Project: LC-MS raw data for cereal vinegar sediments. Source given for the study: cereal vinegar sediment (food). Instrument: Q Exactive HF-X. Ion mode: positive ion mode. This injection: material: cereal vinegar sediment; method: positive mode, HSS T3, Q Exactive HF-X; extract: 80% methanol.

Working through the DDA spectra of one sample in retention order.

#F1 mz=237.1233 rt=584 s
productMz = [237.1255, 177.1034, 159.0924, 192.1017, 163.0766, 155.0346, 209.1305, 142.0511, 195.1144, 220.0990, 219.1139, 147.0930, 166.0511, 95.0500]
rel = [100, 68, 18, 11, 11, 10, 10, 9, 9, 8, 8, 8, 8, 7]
Composition C12H17N2O3+; not identified further.

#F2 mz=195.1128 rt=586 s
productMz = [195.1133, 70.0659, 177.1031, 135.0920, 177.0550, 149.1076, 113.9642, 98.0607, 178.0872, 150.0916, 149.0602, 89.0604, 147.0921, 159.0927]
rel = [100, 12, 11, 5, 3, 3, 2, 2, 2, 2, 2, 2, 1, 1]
Composition C10H15N2O2+; not identified further.

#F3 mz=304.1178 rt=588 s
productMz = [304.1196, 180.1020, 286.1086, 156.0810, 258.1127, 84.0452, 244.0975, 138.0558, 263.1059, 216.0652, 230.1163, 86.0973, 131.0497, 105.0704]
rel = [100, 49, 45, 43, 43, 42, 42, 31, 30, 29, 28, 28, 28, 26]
Composition C16H18NO5+; not identified further.

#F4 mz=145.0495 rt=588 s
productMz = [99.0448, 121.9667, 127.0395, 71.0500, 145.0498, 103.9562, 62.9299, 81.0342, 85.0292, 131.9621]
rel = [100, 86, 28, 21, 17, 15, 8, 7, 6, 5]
Fragment formulas: 127.0395 C6H7O3+, 99.0448 C5H7O2+. Composition C6H9O4+; not identified further.

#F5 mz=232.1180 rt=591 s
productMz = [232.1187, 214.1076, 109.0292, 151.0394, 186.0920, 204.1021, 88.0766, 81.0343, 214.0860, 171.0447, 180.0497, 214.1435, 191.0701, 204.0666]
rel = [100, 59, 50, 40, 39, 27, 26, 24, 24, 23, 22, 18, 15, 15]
Peaks explained: 214.1076 C10H16NO4+, 109.0292 C6H5O2+. Composition C10H18NO5+; not identified further.

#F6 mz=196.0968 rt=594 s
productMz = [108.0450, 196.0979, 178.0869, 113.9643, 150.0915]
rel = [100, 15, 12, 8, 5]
Composition C10H14NO3+; not identified further.

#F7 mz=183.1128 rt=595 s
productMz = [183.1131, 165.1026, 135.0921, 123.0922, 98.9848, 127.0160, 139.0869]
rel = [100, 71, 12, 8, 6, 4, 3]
Main product ions: 165.1026 C9H13N2O+, 135.0921 C8H11N2+, 123.0922 C7H11N2+. Composition C9H15N2O2+; not identified further.

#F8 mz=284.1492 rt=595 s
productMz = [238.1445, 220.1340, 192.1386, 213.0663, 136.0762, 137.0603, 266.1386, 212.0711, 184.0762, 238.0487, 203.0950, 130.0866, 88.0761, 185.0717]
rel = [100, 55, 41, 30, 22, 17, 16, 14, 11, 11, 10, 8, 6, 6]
Ion C14H22NO5+, likely [M+H]+ of C14H21NO5; structure open. Likely class: Carboxylic acids and derivatives.

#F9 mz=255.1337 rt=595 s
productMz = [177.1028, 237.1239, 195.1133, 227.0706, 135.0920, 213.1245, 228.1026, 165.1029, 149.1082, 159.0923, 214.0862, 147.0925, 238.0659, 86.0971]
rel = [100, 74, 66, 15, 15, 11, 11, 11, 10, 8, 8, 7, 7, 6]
Fragments: 237.1239 C12H17N2O3+, 195.1133 C10H15N2O2+, 177.1028 C10H13N2O+, 135.0920 C8H11N2+. Composition C12H19N2O4+; not identified further.

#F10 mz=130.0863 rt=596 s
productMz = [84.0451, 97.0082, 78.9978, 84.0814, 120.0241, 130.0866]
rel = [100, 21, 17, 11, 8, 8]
Composition C6H12NO2+; not identified further.

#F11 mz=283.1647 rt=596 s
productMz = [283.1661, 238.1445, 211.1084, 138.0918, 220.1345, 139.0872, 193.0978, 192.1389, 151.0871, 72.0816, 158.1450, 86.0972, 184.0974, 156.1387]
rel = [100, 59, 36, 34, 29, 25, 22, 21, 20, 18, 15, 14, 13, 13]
Composition C14H23N2O4+; not identified further.

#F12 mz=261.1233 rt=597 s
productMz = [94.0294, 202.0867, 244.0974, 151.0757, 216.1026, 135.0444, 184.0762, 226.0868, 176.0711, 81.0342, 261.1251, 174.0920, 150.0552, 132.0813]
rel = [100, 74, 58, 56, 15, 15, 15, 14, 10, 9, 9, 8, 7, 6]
Composition C14H17N2O3+; not identified further.
